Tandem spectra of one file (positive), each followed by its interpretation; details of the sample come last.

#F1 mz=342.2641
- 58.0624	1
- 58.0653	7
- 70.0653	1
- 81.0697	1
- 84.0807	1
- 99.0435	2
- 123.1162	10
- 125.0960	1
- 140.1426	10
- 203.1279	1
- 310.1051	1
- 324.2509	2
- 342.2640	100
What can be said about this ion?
Ion formula C19H36NO4+; adduct and structure open. Confidence 1.00. It comes off at 7.3 min.
Peak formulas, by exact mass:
- 58.0653 = C3H8N+
- 70.0653 = C4H8N+
- 81.0697 = C6H9+
- 84.0807 = C5H10N+
- 99.0435 = C5H7O2+
- 123.1162 = C9H15+
- 125.0960 = C8H13O+
- 140.1426 = C9H18N+
- 203.1279 = C10H19O4+
- 324.2509 = C19H34NO3+ (H2O lost)
- 342.2640 = C19H36NO4+ (precursor)

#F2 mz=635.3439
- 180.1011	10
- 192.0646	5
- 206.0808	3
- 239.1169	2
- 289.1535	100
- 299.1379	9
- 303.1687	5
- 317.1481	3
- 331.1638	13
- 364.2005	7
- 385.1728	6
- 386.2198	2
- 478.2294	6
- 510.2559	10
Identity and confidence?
Ion C35H47N4O7+, likely [M+H]+ of C35H46N4O7; structure open. Confidence 0.96. It comes off at 8.1 min.
Peak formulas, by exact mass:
- 180.1011 = C10H14NO2+
- 192.0646 = C10H10NO3+
- 289.1535 = C16H21N2O3+
- 299.1379 = C17H19N2O3+
- 303.1687 = C17H23N2O3+
- 331.1638 = C18H23N2O4+
- 364.2005 = C22H26N3O2+
- 385.1728 = C21H25N2O5+
- 510.2559 = C28H36N3O6+

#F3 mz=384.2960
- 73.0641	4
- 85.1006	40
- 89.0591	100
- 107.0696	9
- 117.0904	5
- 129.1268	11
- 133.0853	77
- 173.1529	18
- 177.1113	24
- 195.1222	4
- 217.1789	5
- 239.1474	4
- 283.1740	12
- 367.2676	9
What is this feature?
Ion C18H42NO7+, likely [M+NH4]+ of C18H38O7; structure open. Class: Organooxygen compounds. Confidence 0.97. It comes off at 7.2 min.
Candidates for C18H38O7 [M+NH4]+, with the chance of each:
- CCCCCCOCCOCCOCCOCCOCCOCCO: 0.16
- CCC(C)CCOCCOCCOCCOCCOCCOCCO: 0.10
- CC(C)CCCOCCOCCOCCOCCOCCOCCO (in silico): 0.04
- not listed: 0.70
Peak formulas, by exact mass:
- 73.0641 = C4H9O+
- 85.1006 = C6H13+
- 89.0591 = C4H9O2+
- 107.0696 = C4H11O3+
- 117.0904 = C6H13O2+
- 129.1268 = C8H17O+
- 133.0853 = C6H13O3+
- 173.1529 = C10H21O2+
- 177.1113 = C8H17O4+
- 239.1474 = C10H23O6+
- 283.1740 = C12H27O7+
- 367.2676 = C18H39O7+ (NH3 lost)

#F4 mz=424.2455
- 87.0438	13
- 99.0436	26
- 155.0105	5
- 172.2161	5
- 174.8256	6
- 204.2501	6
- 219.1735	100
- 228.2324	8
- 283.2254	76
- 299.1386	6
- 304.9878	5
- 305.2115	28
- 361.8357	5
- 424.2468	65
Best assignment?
Lipid: LPE 14:1 (C19H38NO7P, [M+H]+). It comes off at 8.1 min.
Peak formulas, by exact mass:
- 87.0438 = C4H7O2+
- 99.0436 = C5H7O2+
- 155.0105 = C3H8O5P+
- 219.1735 = C15H23O+
- 283.2254 = C17H31O3+
- 424.2468 = C19H39NO7P+ (precursor)

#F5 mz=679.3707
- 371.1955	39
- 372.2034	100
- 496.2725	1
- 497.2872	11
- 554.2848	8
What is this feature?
Unassigned. It comes off at 7.7 min.

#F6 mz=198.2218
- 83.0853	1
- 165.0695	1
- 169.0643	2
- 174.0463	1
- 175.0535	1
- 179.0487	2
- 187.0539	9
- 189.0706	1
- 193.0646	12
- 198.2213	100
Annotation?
Unassigned. It comes off at 6.9 min.

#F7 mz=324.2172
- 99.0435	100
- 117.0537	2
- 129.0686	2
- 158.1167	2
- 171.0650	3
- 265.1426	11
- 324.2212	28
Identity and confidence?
Ion formula C18H30NO4+; adduct and structure open. Confidence 1.00. It comes off at 7.6 min.
Peak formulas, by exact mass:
- 99.0435 = C5H7O2+
- 265.1426 = C15H21O4+ (C3H9N lost)

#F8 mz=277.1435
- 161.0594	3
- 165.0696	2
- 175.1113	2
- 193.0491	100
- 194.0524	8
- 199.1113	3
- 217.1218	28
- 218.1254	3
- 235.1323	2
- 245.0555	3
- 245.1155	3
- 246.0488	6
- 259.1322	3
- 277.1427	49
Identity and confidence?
Ion formula C16H21O4+; adduct and structure open. Confidence 0.98. It comes off at 7.5 min.
Peak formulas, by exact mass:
- 193.0491 = C10H9O4+ (C6H12 lost)
- 217.1218 = C14H17O2+ (C2H4O2 lost)
- 277.1427 = C16H21O4+ (precursor)

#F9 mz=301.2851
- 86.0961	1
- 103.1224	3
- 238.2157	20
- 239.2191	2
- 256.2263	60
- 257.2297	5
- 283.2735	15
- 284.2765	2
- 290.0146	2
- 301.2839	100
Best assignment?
Ion C17H37N2O2+, likely [M+H]+ of C17H36N2O2; structure open. Confidence 0.88. It comes off at 6.8 min.
Peak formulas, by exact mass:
- 103.1224 = C5H15N2+
- 238.2157 = C15H28NO+ (C2H9NO lost)
- 256.2263 = C15H30NO2+ (C2H7N lost)
- 283.2735 = C17H35N2O+ (H2O lost)
- 301.2839 = C17H37N2O2+ (precursor)

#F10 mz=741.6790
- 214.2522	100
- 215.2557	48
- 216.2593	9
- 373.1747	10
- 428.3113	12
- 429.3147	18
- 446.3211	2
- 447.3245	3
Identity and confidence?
Unassigned. It comes off at 8.6 min.

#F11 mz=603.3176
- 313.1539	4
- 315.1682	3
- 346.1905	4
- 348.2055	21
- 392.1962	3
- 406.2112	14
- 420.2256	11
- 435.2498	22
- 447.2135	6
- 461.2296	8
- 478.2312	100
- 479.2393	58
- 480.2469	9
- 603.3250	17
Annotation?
Ion formula C34H43N4O6+; adduct and structure open. Class: Tetrapyrroles and derivatives. Confidence 0.97. It comes off at 8.0 min.
Peak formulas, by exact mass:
- 313.1539 = C18H21N2O3+
- 348.2055 = C22H26N3O+
- 406.2112 = C24H28N3O3+
- 420.2256 = C25H30N3O3+
- 461.2296 = C29H33O5+
- 478.2312 = C27H32N3O5+
- 480.2469 = C27H34N3O5+

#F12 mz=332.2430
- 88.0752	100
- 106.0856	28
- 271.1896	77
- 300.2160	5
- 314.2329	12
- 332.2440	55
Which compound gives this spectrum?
Unassigned. It comes off at 6.8 min.

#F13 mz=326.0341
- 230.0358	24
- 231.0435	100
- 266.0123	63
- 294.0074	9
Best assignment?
Ion C15H14Cl2NO3+, likely [M+H]+ of C15H13Cl2NO3; structure open. Confidence 1.00. It comes off at 8.5 min.
Candidates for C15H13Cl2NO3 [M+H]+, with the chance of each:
- COC(=O)Cc1ccccc1Nc1c(Cl)cc(O)cc1Cl (in silico): 0.08
- methyl 2-[2-(2,6-dichloroanilino)-5-hydroxyphenyl]acetate, COC(=O)Cc1cc(O)ccc1Nc1c(Cl)cccc1Cl (in silico): 0.04
- COC(=O)Cc1ccccc1Nc1c(Cl)ccc(O)c1Cl (in silico): 0.04
- not listed: 0.84
Peak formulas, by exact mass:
- 230.0358 = C13H9ClNO+ (C2H5ClO2 lost)
- 231.0435 = C13H10ClNO+•
- 266.0123 = C13H10Cl2NO+ (C2H4O2 lost)
- 294.0074 = C14H10Cl2NO2+ (CH4O lost)

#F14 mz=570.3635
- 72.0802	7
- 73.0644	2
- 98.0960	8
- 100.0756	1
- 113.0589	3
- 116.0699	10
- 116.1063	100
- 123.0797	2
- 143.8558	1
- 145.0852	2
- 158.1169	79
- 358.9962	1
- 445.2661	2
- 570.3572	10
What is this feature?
Ion formula C30H52NO9+; adduct and structure open. Class: Organooxygen compounds. Confidence 0.98. It comes off at 8.1 min.
Peak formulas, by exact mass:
- 72.0802 = C4H10N+
- 98.0960 = C6H12N+
- 116.0699 = C5H10NO2+
- 116.1063 = C6H14NO+
- 158.1169 = C8H16NO2+
- 570.3572 = C30H52NO9+ (precursor)

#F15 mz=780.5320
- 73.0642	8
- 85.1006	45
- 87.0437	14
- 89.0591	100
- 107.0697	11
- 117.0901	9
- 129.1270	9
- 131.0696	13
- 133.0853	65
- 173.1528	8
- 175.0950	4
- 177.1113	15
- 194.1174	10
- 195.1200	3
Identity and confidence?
Ion C36H78NO16+, likely [M+NH4]+ of C36H74O16; structure open. Class: Organooxygen compounds. Confidence 0.92. It comes off at 7.7 min.
Candidates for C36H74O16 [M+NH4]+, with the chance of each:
- CCCCCCOCCOCCOCCOCCOCCOCCOCCOCCOCCOCCOCCOCCOCCOCCOCCO: 0.48
- not listed: 0.52
Peak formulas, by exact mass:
- 73.0642 = C4H9O+
- 85.1006 = C6H13+
- 87.0437 = C4H7O2+
- 89.0591 = C4H9O2+
- 107.0697 = C4H11O3+
- 117.0901 = C6H13O2+
- 129.1270 = C8H17O+
- 131.0696 = C6H11O3+
- 133.0853 = C6H13O3+
- 173.1528 = C10H21O2+
- 177.1113 = C8H17O4+
- 194.1174 = C11H16NO2+

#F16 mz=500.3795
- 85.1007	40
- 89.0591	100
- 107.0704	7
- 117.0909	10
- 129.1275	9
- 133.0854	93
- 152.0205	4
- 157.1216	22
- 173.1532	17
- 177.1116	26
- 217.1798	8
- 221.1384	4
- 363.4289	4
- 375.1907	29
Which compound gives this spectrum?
Ion C24H54NO9+, likely [M+NH4]+ of C24H50O9; structure open. Confidence 0.98. It comes off at 7.4 min.
Candidates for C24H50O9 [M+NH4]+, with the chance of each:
- CCCCCCOCCOCCOCCOCCOCCOCCOCCOCCOCC: 0.35
- CCCCCCCCOCCOCCOCCOCCOCCOCCOCCOCCO: 0.03
- not listed: 0.62
Peak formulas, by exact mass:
- 85.1007 = C6H13+
- 89.0591 = C4H9O2+
- 107.0704 = C4H11O3+
- 117.0909 = C6H13O2+
- 129.1275 = C8H17O+
- 133.0854 = C6H13O3+
- 157.1216 = C9H17O2+
- 173.1532 = C10H21O2+
- 177.1116 = C8H17O4+
- 217.1798 = C12H25O3+

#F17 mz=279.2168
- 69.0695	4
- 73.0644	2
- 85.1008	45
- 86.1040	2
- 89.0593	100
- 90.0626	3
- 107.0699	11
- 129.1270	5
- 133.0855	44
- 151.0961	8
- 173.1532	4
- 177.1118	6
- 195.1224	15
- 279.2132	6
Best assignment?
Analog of Tetraethyleneglycol monobutyl ether (CCCCOCCOCCOCCOCCO); mass difference +28.0313, +C2H4. That gives C14H30O5 ([M+H]+). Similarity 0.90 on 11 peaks. It comes off at 7.0 min.
Peak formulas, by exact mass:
- 73.0644 = C4H9O+
- 85.1008 = C6H13+
- 89.0593 = C4H9O2+
- 107.0699 = C4H11O3+
- 129.1270 = C8H17O+
- 133.0855 = C6H13O3+
- 151.0961 = C6H15O4+
- 173.1532 = C10H21O2+
- 177.1118 = C8H17O4+
- 195.1224 = C8H19O5+ (C6H12 lost)
- 279.2132 = C14H31O5+ (precursor)

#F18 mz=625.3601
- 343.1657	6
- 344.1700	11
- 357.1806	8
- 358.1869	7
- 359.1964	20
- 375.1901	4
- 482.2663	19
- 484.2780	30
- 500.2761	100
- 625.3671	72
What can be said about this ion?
Not annotated. It comes off at 6.6 min.

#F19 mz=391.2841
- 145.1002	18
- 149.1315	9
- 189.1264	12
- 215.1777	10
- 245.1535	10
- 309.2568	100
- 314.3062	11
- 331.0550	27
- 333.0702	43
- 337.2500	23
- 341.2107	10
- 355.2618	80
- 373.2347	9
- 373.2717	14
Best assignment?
Ion C24H39O4+, likely [M+H]+ of C24H38O4; structure open. Confidence 0.93. It comes off at 8.4 min.
Candidates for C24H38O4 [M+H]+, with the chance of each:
- 12-Ketolithocholic acid, CC(CCC(=O)O)C1CCC2C3CCC4CC(O)CCC4(C)C3CC(=O)C12C: 0.09
- CC(CCC(=O)O)C1CCC2C3CCC4CCCCC4(C)C3C(=O)C(O)C12C: 0.06
- 3beta-Hydroxy-11-oxo-5beta-cholan-24-oic Acid, CC(CCC(=O)O)C1CCC2C3CCC4CC(O)CCC4(C)C3C(=O)CC12C: 0.03
- 7beta-Hydroxy-12-oxo-5beta-cholan-24-oic Acid, CC(CCC(=O)O)C1CCC2C3C(O)CC4CCCCC4(C)C3CC(=O)C12C: 0.03
- not listed: 0.79
Peak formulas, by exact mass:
- 145.1002 = C11H13+
- 149.1315 = C11H17+
- 189.1264 = C13H17O+
- 215.1777 = C16H23+
- 245.1535 = C16H21O2+
- 309.2568 = C23H33+ (CH6O4 lost)
- 337.2500 = C24H33O+ (3 H2O lost)
- 355.2618 = C24H35O2+ (2 H2O lost)
- 373.2717 = C24H37O3+ (H2O lost)

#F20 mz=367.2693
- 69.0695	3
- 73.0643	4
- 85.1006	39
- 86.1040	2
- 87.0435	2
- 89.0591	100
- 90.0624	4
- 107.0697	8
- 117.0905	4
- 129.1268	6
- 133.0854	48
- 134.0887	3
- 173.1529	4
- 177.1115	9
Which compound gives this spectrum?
Ion C18H39O7+, likely [M+H]+ of C18H38O7; structure open. Confidence 0.99. It comes off at 7.2 min.
Candidates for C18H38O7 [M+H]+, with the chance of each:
- CCC(C)CCOCCOCCOCCOCCOCCOCCO: 0.09
- CCCCCCOCCOCCOCCOCCOCCOCCO: 0.08
- not listed: 0.83
Peak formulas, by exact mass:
- 85.1006 = C6H13+
- 89.0591 = C4H9O2+
- 107.0697 = C4H11O3+
- 129.1268 = C8H17O+
- 133.0854 = C6H13O3+
- 173.1529 = C10H21O2+
- 177.1115 = C8H17O4+

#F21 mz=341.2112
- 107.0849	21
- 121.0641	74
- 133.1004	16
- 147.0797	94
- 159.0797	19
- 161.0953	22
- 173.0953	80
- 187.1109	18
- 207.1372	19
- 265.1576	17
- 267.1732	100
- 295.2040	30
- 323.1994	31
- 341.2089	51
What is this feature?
Ion formula C22H29O3+; adduct and structure open. Confidence 1.00. It comes off at 6.8 min.
Peak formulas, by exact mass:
- 107.0849 = C8H11+
- 121.0641 = C8H9O+
- 133.1004 = C10H13+
- 147.0797 = C10H11O+
- 159.0797 = C11H11O+
- 161.0953 = C11H13O+
- 173.0953 = C12H13O+
- 187.1109 = C13H15O+
- 207.1372 = C13H19O2+
- 265.1576 = C19H21O+ (C3H8O2 lost)
- 267.1732 = C19H23O+ (C3H6O2 lost)
- 295.2040 = C21H27O+ (CH2O2 lost)
- 323.1994 = C22H27O2+ (H2O lost)
- 341.2089 = C22H29O3+ (precursor)

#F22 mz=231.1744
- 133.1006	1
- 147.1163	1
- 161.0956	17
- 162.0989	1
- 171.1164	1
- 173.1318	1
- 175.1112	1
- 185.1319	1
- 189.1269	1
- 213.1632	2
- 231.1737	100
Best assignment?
Ion formula C16H23O+; adduct and structure open. Confidence 0.99. It comes off at 7.9 min.
Peak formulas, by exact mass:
- 133.1006 = C10H13+ (C6H10O lost)
- 147.1163 = C11H15+ (C5H8O lost)
- 161.0956 = C11H13O+ (C5H10 lost)
- 175.1112 = C12H15O+ (C4H8 lost)
- 185.1319 = C14H17+ (C2H6O lost)
- 189.1269 = C13H17O+ (C3H6 lost)
- 213.1632 = C16H21+ (H2O lost)
- 231.1737 = C16H23O+ (precursor)

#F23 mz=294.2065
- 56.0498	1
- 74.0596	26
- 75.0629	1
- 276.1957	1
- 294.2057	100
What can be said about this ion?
Ion C17H28NO3+, likely [M+H]+ of C17H27NO3; structure open. Class: Prenol lipids. Confidence 0.98. It comes off at 6.7 min.
Candidates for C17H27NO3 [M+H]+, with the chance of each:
- C=C1CCCC2(C)CC3OC(=O)C(CNCCO)C3CC12 (in silico): 0.16
- not listed: 0.84
Peak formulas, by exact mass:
- 74.0596 = C3H8NO+
- 294.2057 = C17H28NO3+ (precursor)

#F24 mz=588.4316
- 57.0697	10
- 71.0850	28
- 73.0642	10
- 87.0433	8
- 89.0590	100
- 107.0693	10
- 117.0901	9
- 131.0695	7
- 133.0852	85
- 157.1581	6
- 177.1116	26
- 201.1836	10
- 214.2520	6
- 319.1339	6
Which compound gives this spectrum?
Ion C28H62NO11+, likely [M+NH4]+ of C28H58O11; structure open. Class: Organooxygen compounds. Confidence 0.96. It comes off at 8.7 min.
Candidates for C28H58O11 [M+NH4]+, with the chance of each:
- CCCCCCCCOCCOCCOCCOCCOCCOCCOCCOCCOCCOCCO: 0.50
- CCCCC(CC)COCCOCCOCCOCCOCCOCCOCCOCCOCCOCCO: 0.06
- not listed: 0.44
Peak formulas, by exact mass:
- 57.0697 = C4H9+
- 71.0850 = C5H11+
- 73.0642 = C4H9O+
- 87.0433 = C4H7O2+
- 89.0590 = C4H9O2+
- 107.0693 = C4H11O3+
- 117.0901 = C6H13O2+
- 131.0695 = C6H11O3+
- 133.0852 = C6H13O3+
- 157.1581 = C10H21O+
- 177.1116 = C8H17O4+
- 201.1836 = C12H25O2+
- 214.2520 = C14H32N+

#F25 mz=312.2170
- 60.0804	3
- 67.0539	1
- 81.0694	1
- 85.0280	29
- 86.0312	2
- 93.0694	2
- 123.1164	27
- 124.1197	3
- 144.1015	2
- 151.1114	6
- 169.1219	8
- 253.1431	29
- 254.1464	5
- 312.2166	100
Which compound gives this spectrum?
acylcarnitine; CAR 10:2; C17H29NO4; [M+H]+. It comes off at 6.3 min.
Peak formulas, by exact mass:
- 60.0804 = C3H10N+
- 85.0280 = C4H5O2+
- 93.0694 = C7H9+
- 123.1164 = C9H15+
- 144.1015 = C7H14NO2+
- 151.1114 = C10H15O+
- 169.1219 = C10H17O2+
- 253.1431 = C14H21O4+ (C3H9N lost)
- 312.2166 = C17H30NO4+ (precursor)

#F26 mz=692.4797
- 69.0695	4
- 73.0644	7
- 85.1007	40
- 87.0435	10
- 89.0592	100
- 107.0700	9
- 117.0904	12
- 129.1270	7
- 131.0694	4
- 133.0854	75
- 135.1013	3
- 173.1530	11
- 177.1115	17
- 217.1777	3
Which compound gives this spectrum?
Ion C32H70NO14+, likely [M+NH4]+ of C32H66O14; structure open. Confidence 0.94. It comes off at 7.6 min.
Candidates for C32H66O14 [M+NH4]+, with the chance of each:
- CCCCCCOCCOCCOCCOCCOCCOCCOCCOCCOCCOCCOCCOCCOCCO (in silico): 0.16
- not listed: 0.84
Peak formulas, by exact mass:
- 69.0695 = C5H9+
- 73.0644 = C4H9O+
- 85.1007 = C6H13+
- 87.0435 = C4H7O2+
- 89.0592 = C4H9O2+
- 107.0700 = C4H11O3+
- 117.0904 = C6H13O2+
- 129.1270 = C8H17O+
- 133.0854 = C6H13O3+
- 173.1530 = C10H21O2+
- 177.1115 = C8H17O4+

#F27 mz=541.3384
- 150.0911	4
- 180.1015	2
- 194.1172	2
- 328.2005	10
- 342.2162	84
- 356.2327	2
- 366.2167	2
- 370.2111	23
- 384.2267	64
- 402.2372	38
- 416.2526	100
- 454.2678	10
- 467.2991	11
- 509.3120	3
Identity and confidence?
Ion C30H45N4O5+, likely [M+H]+ of C30H44N4O5; structure open. Confidence 0.90. It comes off at 8.2 min.
Peak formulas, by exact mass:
- 150.0911 = C9H12NO+
- 328.2005 = C19H26N3O2+
- 342.2162 = C20H28N3O2+
- 370.2111 = C21H28N3O3+
- 384.2267 = C22H30N3O3+
- 402.2372 = C22H32N3O4+
- 416.2526 = C23H34N3O4+
- 454.2678 = C26H36N3O4+ (C4H9NO lost)
- 467.2991 = C27H39N4O3+ (C3H6O2 lost)

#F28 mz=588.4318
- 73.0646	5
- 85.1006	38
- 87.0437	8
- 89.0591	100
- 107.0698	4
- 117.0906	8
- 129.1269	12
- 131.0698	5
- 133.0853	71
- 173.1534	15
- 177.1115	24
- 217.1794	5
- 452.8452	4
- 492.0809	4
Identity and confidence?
Ion C28H62NO11+, likely [M+NH4]+ of C28H58O11; structure open. Confidence 0.94. It comes off at 7.5 min.
Candidates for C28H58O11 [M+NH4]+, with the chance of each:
- CCCCCCOCCOCCOCCOCCOCCOCCOCCOCCOCCOCCOCC: 0.13
- CCCCCCCCOCCOCCOCCOCCOCCOCCOCCOCCOCCOCCO: 0.04
- not listed: 0.83
Peak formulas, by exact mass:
- 73.0646 = C4H9O+
- 85.1006 = C6H13+
- 87.0437 = C4H7O2+
- 89.0591 = C4H9O2+
- 117.0906 = C6H13O2+
- 129.1269 = C8H17O+
- 131.0698 = C6H11O3+
- 133.0853 = C6H13O3+
- 173.1534 = C10H21O2+
- 177.1115 = C8H17O4+
- 217.1794 = C12H25O3+

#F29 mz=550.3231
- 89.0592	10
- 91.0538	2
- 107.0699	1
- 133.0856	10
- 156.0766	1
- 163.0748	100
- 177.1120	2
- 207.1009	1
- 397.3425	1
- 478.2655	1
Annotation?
Ion C26H48NO11+, likely [M+NH4]+ of C26H44O11; structure open. Class: Benzene and substituted derivatives. Confidence 0.99. It comes off at 6.3 min.
Candidates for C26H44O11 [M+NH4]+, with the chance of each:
- O=C(Cc1ccccc1)OCCOCCOCCOCCOCCOCCOCCOCCOCCO (in silico): 0.21
- not listed: 0.79
Peak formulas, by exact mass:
- 89.0592 = C4H9O2+
- 133.0856 = C6H13O3+
- 163.0748 = C10H11O2+

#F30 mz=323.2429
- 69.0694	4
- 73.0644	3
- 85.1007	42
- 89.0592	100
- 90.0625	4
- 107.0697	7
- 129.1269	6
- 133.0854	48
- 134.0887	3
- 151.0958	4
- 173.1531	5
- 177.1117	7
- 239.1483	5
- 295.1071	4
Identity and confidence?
Ion C16H35O6+, likely [M+H]+ of C16H34O6; structure open. Confidence 0.99. It comes off at 7.1 min.
Candidates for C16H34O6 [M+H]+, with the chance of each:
- 2-[2-[2-[2-(2-hexoxyethoxy)ethoxy]ethoxy]ethoxy]ethanol, CCCCCCOCCOCCOCCOCCOCCO: 0.49
- CC(C)CCCOCCOCCOCCOCCOCCO: 0.13
- CCC(C)CCOCCOCCOCCOCCOCCO: 0.10
- not listed: 0.28
Peak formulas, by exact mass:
- 85.1007 = C6H13+
- 89.0592 = C4H9O2+
- 107.0697 = C4H11O3+
- 129.1269 = C8H17O+
- 133.0854 = C6H13O3+
- 173.1531 = C10H21O2+
- 177.1117 = C8H17O4+
- 239.1483 = C10H23O6+ (C6H12 lost)

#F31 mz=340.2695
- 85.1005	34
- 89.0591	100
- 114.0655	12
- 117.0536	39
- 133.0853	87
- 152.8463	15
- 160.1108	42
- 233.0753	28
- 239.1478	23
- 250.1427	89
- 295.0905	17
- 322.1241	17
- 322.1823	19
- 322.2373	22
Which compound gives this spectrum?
Ion formula C16H38NO6+; adduct and structure open. Class: Organooxygen compounds. Confidence 0.99. It comes off at 7.1 min.
Peak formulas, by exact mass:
- 85.1005 = C6H13+
- 89.0591 = C4H9O2+
- 117.0536 = C5H9O3+
- 133.0853 = C6H13O3+
- 160.1108 = C11H14N+
- 239.1478 = C10H23O6+

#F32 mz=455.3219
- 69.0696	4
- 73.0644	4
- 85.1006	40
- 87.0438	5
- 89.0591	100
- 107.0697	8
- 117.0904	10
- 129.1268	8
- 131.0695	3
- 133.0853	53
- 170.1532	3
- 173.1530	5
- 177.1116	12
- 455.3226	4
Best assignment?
Ion formula C22H47O9+; adduct and structure open. Confidence 0.99. It comes off at 7.3 min.
Peak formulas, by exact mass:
- 73.0644 = C4H9O+
- 85.1006 = C6H13+
- 87.0438 = C4H7O2+
- 89.0591 = C4H9O2+
- 107.0697 = C4H11O3+
- 117.0904 = C6H13O2+
- 129.1268 = C8H17O+
- 133.0853 = C6H13O3+
- 173.1530 = C10H21O2+
- 177.1116 = C8H17O4+
- 455.3226 = C22H47O9+ (precursor)

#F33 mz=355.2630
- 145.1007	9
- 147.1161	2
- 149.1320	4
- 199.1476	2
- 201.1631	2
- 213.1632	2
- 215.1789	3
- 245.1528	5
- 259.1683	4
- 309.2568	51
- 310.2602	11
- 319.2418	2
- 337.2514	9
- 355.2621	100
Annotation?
Ion formula C24H35O2+; adduct and structure open. Confidence 1.00. It comes off at 8.4 min.
Peak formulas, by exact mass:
- 145.1007 = C11H13+
- 149.1320 = C11H17+
- 213.1632 = C16H21+
- 215.1789 = C16H23+
- 245.1528 = C16H21O2+
- 259.1683 = C17H23O2+ (C7H12 lost)
- 309.2568 = C23H33+ (CH2O2 lost)
- 319.2418 = C24H31+ (2 H2O lost)
- 337.2514 = C24H33O+ (H2O lost)
- 355.2621 = C24H35O2+ (precursor)

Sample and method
Source given for the study: environmental samples
MS platform: LTQ Orbitrap Elite
Material: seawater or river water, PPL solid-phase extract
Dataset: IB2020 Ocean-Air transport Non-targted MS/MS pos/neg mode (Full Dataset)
